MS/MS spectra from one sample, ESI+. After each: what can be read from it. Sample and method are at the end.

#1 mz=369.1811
91.0537:6[C7H7+] 117.0688:27[C9H9+] 119.0482:9[C8H7O+] 120.0802:27[C8H10N+] 134.0952:11[C9H12N+] 147.0435:46[C9H7O2+] 151.0386:63[C8H7O3+] 174.1149:11[C11H14N2+•] 175.1225:100[C11H15N2+] 176.1072:14[C11H14NO+] 176.1234:13 177.0536:39[C10H9O3+] 217.1335:33[C13H17N2O+] 236.0926:9 327.1699:36[C19H23N2O3+] 352.1543:28[C21H22NO4+] 353.1594:10 369.1814:31[precursor]
Assignment: Ion C21H25N2O4+, likely [M+H]+ of C21H24N2O4; structure open. RT 167 s.
Structure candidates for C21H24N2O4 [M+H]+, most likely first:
  0.14 CC(=O)N1CC(Cc2cc(O)c3c(c2)OCO3)NCC1Cc1ccccc1 (in silico)
  0.86 not listed

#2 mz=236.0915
103.0535:2 104.0486:3 106.0647:3 115.0537:1 118.0654:2 120.0800:7[C8H10N+] 130.0646:100[C9H8N+] 131.0680:7 132.0437:57[C8H6NO+] 133.0477:3 134.0608:2 140.0497:1 146.0596:5[C9H8NO+] 148.0751:7[C9H10NO+] 158.0594:52[C10H8NO+] 159.0645:6 176.0703:5[C10H10NO2+] 186.0547:6[C11H8NO2+]
Assignment: Ion C12H14NO4+, likely [M+H]+ of C12H13NO4; structure open. RT 169 s.

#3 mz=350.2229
110.0956:1[C7H12N+] 134.0956:1[C9H12N+] 170.0954:1[C12H12N+] 208.1124:1[C15H14N+] 210.1145:1 225.1380:1[C15H17N2+] 290.1774:4[C20H22N2+•] 291.1821:1 305.2017:3 306.2063:1 319.1824:1 321.1969:1 322.2278:12[C21H28N3+] 323.2306:3 335.2003:2 350.2227:100[precursor]
Assignment: Ion C22H28N3O+, likely [M+H]+ of C22H27N3O; structure open. RT 169 s.
Structure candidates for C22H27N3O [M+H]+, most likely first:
  0.27 CC1CCN2CC34Cc5c([nH]c6ccccc56)C(C)(C)C3CC12C(=O)N4
  0.18 Mangrovamide G, CC1CN2CC34Cc5c([nH]c6ccccc56)C(C)(C)C3CC2(C1)C(=O)N4
  0.10 CC1CCN2C(=O)C34Cc5c([nH]c6ccccc56)C(C)(C)C3CC12CN4
  0.45 not listed

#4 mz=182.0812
65.0394:4[C5H5+] 77.0383:5[C6H5+] 79.0549:6[C6H7+] 91.0543:45[C7H7+] 92.0577:6 93.0590:5 105.0327:3 105.0470:4 106.0658:7[C7H8N+] 117.0564:14[C8H7N+•] 118.0645:100[C8H8N+] 118.9415:4 119.0681:9 123.0798:19[C8H11O+] 128.0495:5[C9H6N+] 134.0596:7[C8H8NO+] 146.0597:29[C9H8NO+] 164.0694:3
Assignment: Ion C9H12NO3+, likely [M+H]+ of C9H11NO3; structure open. RT 172 s.
Structure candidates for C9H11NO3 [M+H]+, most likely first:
  0.23 O=C(O)c1ccccc1NCCO
  0.77 not listed

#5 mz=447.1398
148.0386:2[C8H6NO2+] 165.0548:4[C9H9O3+] 176.0333:3[C9H6NO3+] 178.0617:5 179.0692:2[C10H11O3+] 191.0576:7 192.0662:4 193.0487:6[C10H9O4+] 206.0806:52[C11H12NO3+] 207.0836:7 221.0668:3 234.0753:55[C12H12NO4+ (*N(C)c1cc2ccc(OC)c(OC)c2oc1=O)] 235.0787:9 236.0884:3 247.0468:14[C12H9NO5+•] 262.0711:100[C13H12NO5+ (*C(=O)N(C)c1cc2ccc(OC)c(OC)c2oc1=O)] 263.0731:14 303.0975:3[C15H15N2O5+]
Assignment: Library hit: Trichodermamide C; C21H22N2O9; [M+H]+; C12(O)CC(C(=O)N(C)c3cc4ccc(OC)c(OC)c4oc3=O)=NOC1C(O)C=CC2O. RT 176 s.

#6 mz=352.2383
84.0810:7[C5H10N+] 122.0947:2 148.1111:10[C10H14N+] 149.1176:3 150.1269:5[C10H16N+] 162.1268:2 176.1431:4[C12H18N+] 177.1494:2 226.1222:5[C15H16NO+] 269.1650:2 307.1801:6[C20H23N2O+] 309.1961:71[C20H25N2O+] 310.1995:16 311.2024:2 321.1961:33[C21H25N2O+] 322.1990:8 350.2222:9 352.2384:100[precursor]
Assignment: Ion C22H30N3O+, likely [M+H]+ of C22H29N3O; structure open. RT 178 s.

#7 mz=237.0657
146.0224:1 154.0644:7[C11H8N+] 155.0623:2 164.0502:1 169.0757:4 170.0776:1 180.0678:1 181.0756:11[C12H9N2+] 182.0598:7[C12H8NO+] 183.0629:1 191.0605:4[C13H7N2+] 192.0646:1 195.0550:1[C12H7N2O+] 208.0614:1 209.0702:5[C13H9N2O+] 210.0694:1 219.0544:1 237.0656:100[precursor]
Assignment: Ion C14H9N2O2+, likely [M+H]+ of C14H8N2O2; structure open. RT 180 s.

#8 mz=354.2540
84.0809:9[C5H10N+] 96.0804:1 146.0589:3 150.1277:1 165.1386:1 170.0959:2 178.1583:5[C12H20N+] 184.0748:1 190.1587:4 198.0903:2 240.1383:9[C16H18NO+] 241.1405:2 305.2008:10[C21H25N2+] 306.2040:2 323.2118:100[C21H27N2O+] 324.2153:23 325.2191:2 354.2545:12[precursor]
Assignment: Ion formula probably C22H32N3O+. RT 187 s.

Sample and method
Sample origin: Aspergillus flavipes
Mass spectrometer: impact HD
Preparation in this study: Fungi grown on Cheerios-based solid medium, extracted, and analysed by LC-MS/MS on a Bruker impact HD QTOF.
Material: fungal culture extract
Medium: Cheerios-based medium
Data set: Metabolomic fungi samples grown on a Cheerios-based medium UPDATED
